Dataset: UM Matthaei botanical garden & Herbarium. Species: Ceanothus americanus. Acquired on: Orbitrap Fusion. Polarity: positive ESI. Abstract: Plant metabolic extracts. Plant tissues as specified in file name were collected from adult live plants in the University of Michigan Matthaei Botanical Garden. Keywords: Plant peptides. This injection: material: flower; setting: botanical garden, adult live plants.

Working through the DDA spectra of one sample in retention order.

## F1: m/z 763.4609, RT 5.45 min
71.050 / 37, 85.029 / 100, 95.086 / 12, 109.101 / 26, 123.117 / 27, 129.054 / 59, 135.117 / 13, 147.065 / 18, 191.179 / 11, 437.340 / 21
Composition C42H67O12+; not identified further.
Peak formulas, by exact mass: 71.050: C4H7O+; 85.029: C4H5O2+; 95.086: C7H11+; 109.101: C8H13+; 123.117: C9H15+; 129.054: C6H9O3+; 135.117: C10H15+; 147.065: C6H11O4+; 191.179: C14H23+; 437.340: C30H45O2+

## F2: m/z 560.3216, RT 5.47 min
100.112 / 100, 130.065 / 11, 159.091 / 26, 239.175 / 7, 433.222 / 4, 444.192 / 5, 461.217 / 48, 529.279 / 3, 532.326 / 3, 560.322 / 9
C32H42N5O4+; most likely C32H41N5O4 as [M+H]+. No structure assigned. Likely class: Carboxylic acids and derivatives.
Peak formulas, by exact mass: 100.112: C6H14N+; 130.065: C9H8N+; 159.091: C10H11N2+; 239.175: C13H23N2O2+; 444.192: C26H26N3O4+ (C6H16N2 lost); 461.217: C26H29N4O4+ (C6H13N lost); 560.322: C32H42N5O4+ precursor

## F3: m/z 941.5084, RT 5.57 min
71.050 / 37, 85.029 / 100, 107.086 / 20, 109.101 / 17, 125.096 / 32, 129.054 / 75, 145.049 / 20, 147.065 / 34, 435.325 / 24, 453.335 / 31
Composition C48H77O18+; not identified further.
Peak formulas, by exact mass: 71.050: C4H7O+; 85.029: C4H5O2+; 107.086: C8H11+; 109.101: C8H13+; 125.096: C8H13O+; 129.054: C6H9O3+; 145.049: C6H9O4+; 147.065: C6H11O4+; 435.325: C30H43O2+; 453.335: C30H45O3+

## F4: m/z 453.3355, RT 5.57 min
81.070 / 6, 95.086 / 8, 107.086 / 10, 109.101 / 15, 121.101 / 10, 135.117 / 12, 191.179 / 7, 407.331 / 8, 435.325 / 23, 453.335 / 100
Level 3: related to the [M+H]+ ion of Betulonic acid, C=C(C)C1CCC2(C(=O)O)CCC3(C)C(CCC4C5(C)CCC(=O)C(C)(C)C5CCC43C)C12, with -H2 (-2.0157 Da). Ion C30H45O3+, neutral C30H44O3. Probably two fewer hydrogens (one more ring or double bond); the site is not known. The link is tentative. May be an in-source fragment of F3.
Peak formulas, by exact mass: 81.070: C6H9+; 95.086: C7H11+; 107.086: C8H11+; 109.101: C8H13+; 121.101: C9H13+; 135.117: C10H15+; 191.179: C14H23+; 407.331: C29H43O+ (CH2O2 lost); 435.325: C30H43O2+ (H2O lost); 453.335: C30H45O3+ precursor

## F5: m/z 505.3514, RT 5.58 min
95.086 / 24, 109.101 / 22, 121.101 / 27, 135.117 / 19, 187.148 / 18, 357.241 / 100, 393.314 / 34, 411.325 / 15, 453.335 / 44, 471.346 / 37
Composition C30H49O6+; not identified further.
Peak formulas, by exact mass: 95.086: C7H11+; 109.101: C8H13+; 121.101: C9H13+; 135.117: C10H15+; 187.148: C14H19+; 357.241: C23H33O3+ (C7H16O3 lost); 393.314: C28H41O+ (C2H8O5 lost); 411.325: C28H43O2+ (C2H6O4 lost)

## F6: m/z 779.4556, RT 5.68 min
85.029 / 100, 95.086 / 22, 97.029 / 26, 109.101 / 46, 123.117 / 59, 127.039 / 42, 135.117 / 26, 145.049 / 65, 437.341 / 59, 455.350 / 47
Composition C42H67O13+; not identified further.
Peak formulas, by exact mass: 85.029: C4H5O2+; 95.086: C7H11+; 97.029: C5H5O2+; 109.101: C8H13+; 123.117: C9H15+; 127.039: C6H7O3+; 135.117: C10H15+; 145.049: C6H9O4+; 437.341: C30H45O2+; 455.350: C30H47O3+

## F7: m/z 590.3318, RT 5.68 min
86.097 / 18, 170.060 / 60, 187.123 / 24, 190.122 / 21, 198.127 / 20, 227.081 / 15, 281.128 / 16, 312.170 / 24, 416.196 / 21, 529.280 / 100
C33H44N5O5+; most likely C33H43N5O5 as [M+H]+. No structure assigned. Likely class: Carboxylic acids and derivatives.
Peak formulas, by exact mass: 86.097: C5H12N+; 170.060: C11H8NO+; 187.123: C12H15N2+; 190.122: C12H16NO+; 198.127: C14H16N+; 227.081: C13H11N2O2+; 281.128: C17H17N2O2+; 312.170: C18H22N3O2+; 416.196: C25H26N3O3+ (C8H18N2O2 lost); 529.280: C31H37N4O4+ (C2H7NO lost)

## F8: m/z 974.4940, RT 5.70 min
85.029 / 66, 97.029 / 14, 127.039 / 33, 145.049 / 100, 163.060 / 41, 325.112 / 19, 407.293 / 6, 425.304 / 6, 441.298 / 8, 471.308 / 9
C47H76NO20+; most likely C47H72O20 as [M+NH4]+. No structure assigned.
Peak formulas, by exact mass: 85.029: C4H5O2+; 97.029: C5H5O2+; 127.039: C6H7O3+; 145.049: C6H9O4+; 163.060: C6H11O5+; 325.112: C12H21O10+; 407.293: C28H39O2+; 425.304: C28H41O3+; 441.298: C28H41O4+; 471.308: C29H43O5+

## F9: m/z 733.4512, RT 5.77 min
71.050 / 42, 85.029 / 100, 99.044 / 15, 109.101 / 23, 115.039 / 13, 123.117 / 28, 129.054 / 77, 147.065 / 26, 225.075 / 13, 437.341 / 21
C41H65O11+; most likely C41H64O11 as [M+H]+. No structure assigned. Likely class: Prenol lipids.
Peak formulas, by exact mass: 71.050: C4H7O+; 85.029: C4H5O2+; 99.044: C5H7O2+; 109.101: C8H13+; 115.039: C5H7O3+; 123.117: C9H15+; 129.054: C6H9O3+; 147.065: C6H11O4+; 225.075: C11H13O5+; 437.341: C30H45O2+

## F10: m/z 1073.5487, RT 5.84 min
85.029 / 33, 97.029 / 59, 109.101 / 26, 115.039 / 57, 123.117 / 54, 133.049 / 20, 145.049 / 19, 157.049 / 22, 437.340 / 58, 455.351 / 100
Composition C53H85O22+; not identified further.
Peak formulas, by exact mass: 85.029: C4H5O2+; 97.029: C5H5O2+; 109.101: C8H13+; 115.039: C5H7O3+; 123.117: C9H15+; 133.049: C5H9O4+; 145.049: C6H9O4+; 157.049: C7H9O4+; 437.340: C30H45O2+; 455.351: C30H47O3+

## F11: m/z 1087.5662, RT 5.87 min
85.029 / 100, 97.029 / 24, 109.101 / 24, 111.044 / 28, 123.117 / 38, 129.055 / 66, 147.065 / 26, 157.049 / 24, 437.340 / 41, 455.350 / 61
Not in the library, but it fragments like Jujuboside B (CC(C)=CC1CC(C)(O)C2C3CCC4C5(C)CCC(OC6OCC(O)C(OC7OC(CO)C(O)C(O)C7OC7OCC(O)C(O)C7O)C6OC6OC(C)C(O)C(O)C6O)C(C)(C)C5CCC4(C)C34COC2(C4)O1) offset by +42.0106 = +C2H2O. Likely C54H86O22, observed as [M+H]+. The formula is firmer than the structure.
Peak formulas, by exact mass: 85.029: C4H5O2+; 97.029: C5H5O2+; 109.101: C8H13+; 111.044: C6H7O2+; 123.117: C9H15+; 129.055: C6H9O3+; 147.065: C6H11O4+; 157.049: C7H9O4+; 437.340: C30H45O2+; 455.350: C30H47O3+

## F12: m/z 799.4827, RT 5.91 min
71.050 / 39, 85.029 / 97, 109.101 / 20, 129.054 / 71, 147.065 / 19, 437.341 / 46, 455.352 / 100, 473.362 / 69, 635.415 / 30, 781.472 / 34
C42H71O14+; most likely C42H70O14 as [M+H]+. No structure assigned.
Peak formulas, by exact mass: 71.050: C4H7O+; 85.029: C4H5O2+; 109.101: C8H13+; 129.054: C6H9O3+; 147.065: C6H11O4+; 437.341: C30H45O2+; 455.352: C30H47O3+; 473.362: C30H49O4+; 635.415: C36H59O9+ (C6H12O5 lost); 781.472: C42H69O13+ (H2O lost)

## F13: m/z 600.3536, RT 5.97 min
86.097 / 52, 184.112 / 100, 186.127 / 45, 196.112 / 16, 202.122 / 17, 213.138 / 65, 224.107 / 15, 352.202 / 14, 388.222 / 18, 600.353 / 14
C35H46N5O4+; most likely C35H45N5O4 as [M+H]+. No structure assigned.
Peak formulas, by exact mass: 86.097: C5H12N+; 184.112: C13H14N+; 186.127: C13H16N+; 196.112: C14H14N+; 202.122: C13H16NO+; 213.138: C14H17N2+; 224.107: C15H14NO+; 352.202: C21H26N3O2+; 388.222: C21H30N3O4+; 600.353: C35H46N5O4+ precursor

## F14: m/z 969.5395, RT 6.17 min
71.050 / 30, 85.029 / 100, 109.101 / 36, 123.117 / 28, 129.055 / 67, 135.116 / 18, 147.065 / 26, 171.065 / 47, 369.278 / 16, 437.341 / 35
C50H81O18+; most likely C50H80O18 as [M+H]+. No structure assigned. Likely class: Prenol lipids.
Peak formulas, by exact mass: 71.050: C4H7O+; 85.029: C4H5O2+; 109.101: C8H13+; 123.117: C9H15+; 129.055: C6H9O3+; 135.116: C10H15+; 147.065: C6H11O4+; 171.065: C8H11O4+; 369.278: C25H37O2+; 437.341: C30H45O2+

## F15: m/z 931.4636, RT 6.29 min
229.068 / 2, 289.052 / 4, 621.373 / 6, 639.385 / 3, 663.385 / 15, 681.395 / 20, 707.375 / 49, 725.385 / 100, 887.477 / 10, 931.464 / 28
Not annotated.

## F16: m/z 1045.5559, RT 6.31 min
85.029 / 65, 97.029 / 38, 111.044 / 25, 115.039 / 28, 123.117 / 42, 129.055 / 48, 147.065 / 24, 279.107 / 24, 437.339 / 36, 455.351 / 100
[M+H]+, C52H84O21, CC(C)=CC1CC(C)(O)C2C3CCC4C5(C)CCC(OC6OCC(O)C(OC7OC(CO)C(O)C(O)C7OC7OCC(O)C(O)C7O)C6OC6OC(C)C(O)C(O)C6O)C(C)(C)C5CCC4(C)C34COC2(C4)O1, Jujuboside B [level 2] Stereochemistry is not determined. Compound class: Prenol lipids.
Peak formulas, by exact mass: 85.029: C4H5O2+; 97.029: C5H5O2+; 111.044: C6H7O2+; 115.039: C5H7O3+; 123.117: C9H15+; 129.055: C6H9O3+; 147.065: C6H11O4+; 279.107: C11H19O8+; 437.339: C30H45O2+; 455.351: C30H47O3+

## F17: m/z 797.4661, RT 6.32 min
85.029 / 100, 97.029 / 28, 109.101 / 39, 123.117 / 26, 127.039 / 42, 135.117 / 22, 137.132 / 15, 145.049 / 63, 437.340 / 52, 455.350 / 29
C42H69O14+; most likely C42H68O14 as [M+H]+. No structure assigned.
Peak formulas, by exact mass: 85.029: C4H5O2+; 97.029: C5H5O2+; 109.101: C8H13+; 123.117: C9H15+; 127.039: C6H7O3+; 135.117: C10H15+; 137.132: C10H17+; 145.049: C6H9O4+; 437.340: C30H45O2+; 455.350: C30H47O3+

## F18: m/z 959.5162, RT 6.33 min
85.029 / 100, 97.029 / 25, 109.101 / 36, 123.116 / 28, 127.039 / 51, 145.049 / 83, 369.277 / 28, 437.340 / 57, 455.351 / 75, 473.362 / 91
C48H79O19+; most likely C48H78O19 as [M+H]+. No structure assigned.
Peak formulas, by exact mass: 85.029: C4H5O2+; 97.029: C5H5O2+; 109.101: C8H13+; 123.116: C9H15+; 127.039: C6H7O3+; 145.049: C6H9O4+; 369.277: C25H37O2+; 437.340: C30H45O2+; 455.351: C30H47O3+; 473.362: C30H49O4+

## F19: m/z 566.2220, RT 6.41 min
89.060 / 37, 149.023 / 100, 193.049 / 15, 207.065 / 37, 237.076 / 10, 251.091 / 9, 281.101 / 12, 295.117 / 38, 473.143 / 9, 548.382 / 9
C27H36NO12+; most likely C27H32O12 as [M+NH4]+. No structure assigned. Likely class: Carboxylic acids and derivatives.
Peak formulas, by exact mass: 89.060: C4H9O2+; 149.023: C8H5O3+; 193.049: C10H9O4+; 207.065: C11H11O4+; 237.076: C12H13O5+; 251.091: C13H15O5+; 281.101: C14H17O6+; 295.117: C15H19O6+; 473.143: C24H25O10+ (C3H11NO2 lost)

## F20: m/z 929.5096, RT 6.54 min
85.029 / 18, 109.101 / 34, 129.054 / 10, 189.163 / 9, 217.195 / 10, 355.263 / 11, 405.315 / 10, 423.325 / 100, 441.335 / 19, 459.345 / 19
Composition C47H77O18+; not identified further.
Peak formulas, by exact mass: 85.029: C4H5O2+; 109.101: C8H13+; 129.054: C6H9O3+; 189.163: C14H21+; 217.195: C16H25+; 355.263: C24H35O2+; 405.315: C29H41O+; 423.325: C29H43O2+; 441.335: C29H45O3+; 459.345: C29H47O4+

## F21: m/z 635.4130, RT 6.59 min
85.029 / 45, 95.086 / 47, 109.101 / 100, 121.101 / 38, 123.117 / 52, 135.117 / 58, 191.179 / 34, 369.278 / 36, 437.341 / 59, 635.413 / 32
C36H59O9+; most likely C36H58O9 as [M+H]+. No structure assigned.
Peak formulas, by exact mass: 85.029: C4H5O2+; 95.086: C7H11+; 109.101: C8H13+; 121.101: C9H13+; 123.117: C9H15+; 135.117: C10H15+; 191.179: C14H23+; 369.278: C25H37O2+; 437.341: C30H45O2+ (C6H14O7 lost); 635.413: C36H59O9+ precursor

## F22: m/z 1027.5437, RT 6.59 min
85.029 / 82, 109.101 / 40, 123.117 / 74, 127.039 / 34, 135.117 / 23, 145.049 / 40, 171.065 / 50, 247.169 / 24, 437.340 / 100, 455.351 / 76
Composition C52H83O20+; not identified further. Likely class: Prenol lipids.
Peak formulas, by exact mass: 85.029: C4H5O2+; 109.101: C8H13+; 123.117: C9H15+; 127.039: C6H7O3+; 135.117: C10H15+; 145.049: C6H9O4+; 171.065: C8H11O4+; 247.169: C16H23O2+; 437.340: C30H45O2+; 455.351: C30H47O3+

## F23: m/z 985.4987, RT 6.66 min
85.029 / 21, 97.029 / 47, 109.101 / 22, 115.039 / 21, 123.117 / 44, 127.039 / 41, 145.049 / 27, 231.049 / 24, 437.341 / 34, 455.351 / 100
C49H77O20+; most likely C49H76O20 as [M+H]+. No structure assigned.
Peak formulas, by exact mass: 85.029: C4H5O2+; 97.029: C5H5O2+; 109.101: C8H13+; 115.039: C5H7O3+; 123.117: C9H15+; 127.039: C6H7O3+; 145.049: C6H9O4+; 231.049: C9H11O7+; 437.341: C30H45O2+; 455.351: C30H47O3+

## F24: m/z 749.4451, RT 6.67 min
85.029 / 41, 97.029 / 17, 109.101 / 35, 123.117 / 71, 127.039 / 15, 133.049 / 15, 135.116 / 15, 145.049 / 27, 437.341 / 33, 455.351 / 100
Composition C41H65O12+; not identified further.
Peak formulas, by exact mass: 85.029: C4H5O2+; 97.029: C5H5O2+; 109.101: C8H13+; 123.117: C9H15+; 127.039: C6H7O3+; 133.049: C5H9O4+; 135.116: C10H15+; 145.049: C6H9O4+; 437.341: C30H45O2+; 455.351: C30H47O3+

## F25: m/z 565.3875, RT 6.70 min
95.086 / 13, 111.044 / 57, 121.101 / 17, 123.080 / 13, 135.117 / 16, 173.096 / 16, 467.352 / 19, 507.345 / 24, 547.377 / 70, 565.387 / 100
Composition C36H53O5+; not identified further.
Peak formulas, by exact mass: 95.086: C7H11+; 111.044: C6H7O2+; 121.101: C9H13+; 123.080: C8H11O+; 135.117: C10H15+; 173.096: C12H13O+; 467.352: C31H47O3+ (C5H6O2 lost); 507.345: C33H47O4+ (C3H6O lost); 547.377: C36H51O4+ (H2O lost); 565.387: C36H53O5+ precursor

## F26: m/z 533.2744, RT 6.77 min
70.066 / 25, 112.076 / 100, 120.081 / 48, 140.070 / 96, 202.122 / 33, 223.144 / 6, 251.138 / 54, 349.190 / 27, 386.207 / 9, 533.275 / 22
C30H37N4O5+; most likely C30H36N4O5 as [M+H]+. No structure assigned.
Possible structures for C30H36N4O5 [M+H]+ (probability): CC(=O)N1CCCC1C(=O)NC1C(=O)NC(Cc2ccccc2)C(=O)NC=Cc2ccc(cc2)OC1C(C)C (in silico): 22%; none of these: 78%
Peak formulas, by exact mass: 70.066: C4H8N+; 112.076: C6H10NO+; 120.081: C8H10N+; 140.070: C7H10NO2+; 202.122: C13H16NO+; 223.144: C12H19N2O2+; 251.138: C13H19N2O3+; 349.190: C22H25N2O2+ (C8H12N2O3 lost); 386.207: C21H28N3O4+ (C9H9NO lost); 533.275: C30H37N4O5+ precursor

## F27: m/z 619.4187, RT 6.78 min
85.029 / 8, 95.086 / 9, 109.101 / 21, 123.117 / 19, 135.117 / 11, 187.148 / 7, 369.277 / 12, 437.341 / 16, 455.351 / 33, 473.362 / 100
C36H59O8+; most likely C36H58O8 as [M+H]+. No structure assigned.
Peak formulas, by exact mass: 85.029: C4H5O2+; 95.086: C7H11+; 109.101: C8H13+; 123.117: C9H15+; 135.117: C10H15+; 187.148: C14H19+; 369.277: C25H37O2+; 437.341: C30H45O2+ (C6H14O6 lost); 455.351: C30H47O3+ (C6H12O5 lost); 473.362: C30H49O4+ (C6H10O4 lost)

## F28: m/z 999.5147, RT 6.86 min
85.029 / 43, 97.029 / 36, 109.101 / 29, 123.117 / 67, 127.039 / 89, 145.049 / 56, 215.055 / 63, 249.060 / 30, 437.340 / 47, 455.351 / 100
C50H79O20+; most likely C50H78O20 as [M+H]+. No structure assigned. Likely class: Prenol lipids.
Peak formulas, by exact mass: 85.029: C4H5O2+; 97.029: C5H5O2+; 109.101: C8H13+; 123.117: C9H15+; 127.039: C6H7O3+; 145.049: C6H9O4+; 215.055: C9H11O6+; 249.060: C9H13O8+; 437.340: C30H45O2+; 455.351: C30H47O3+

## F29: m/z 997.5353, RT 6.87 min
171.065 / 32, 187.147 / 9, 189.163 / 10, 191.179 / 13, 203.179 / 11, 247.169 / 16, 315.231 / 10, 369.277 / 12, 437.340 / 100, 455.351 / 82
Composition C51H81O19+; not identified further. Likely class: Prenol lipids.
Peak formulas, by exact mass: 171.065: C8H11O4+; 187.147: C14H19+; 189.163: C14H21+; 191.179: C14H23+; 203.179: C15H23+; 247.169: C16H23O2+; 315.231: C21H31O2+; 369.277: C25H37O2+; 437.340: C30H45O2+; 455.351: C30H47O3+

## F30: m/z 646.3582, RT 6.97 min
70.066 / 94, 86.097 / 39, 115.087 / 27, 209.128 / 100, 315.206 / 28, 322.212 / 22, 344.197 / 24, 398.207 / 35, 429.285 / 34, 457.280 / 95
C36H48N5O6+; most likely C36H47N5O6 as [M+H]+. No structure assigned.
Peak formulas, by exact mass: 70.066: C4H8N+; 86.097: C5H12N+; 115.087: C5H11N2O+; 209.128: C11H17N2O2+; 315.206: C19H27N2O2+; 322.212: C17H28N3O3+; 344.197: C19H26N3O3+; 398.207: C22H28N3O4+; 429.285: C24H37N4O3+; 457.280: C25H37N4O4+ (C11H11NO2 lost)
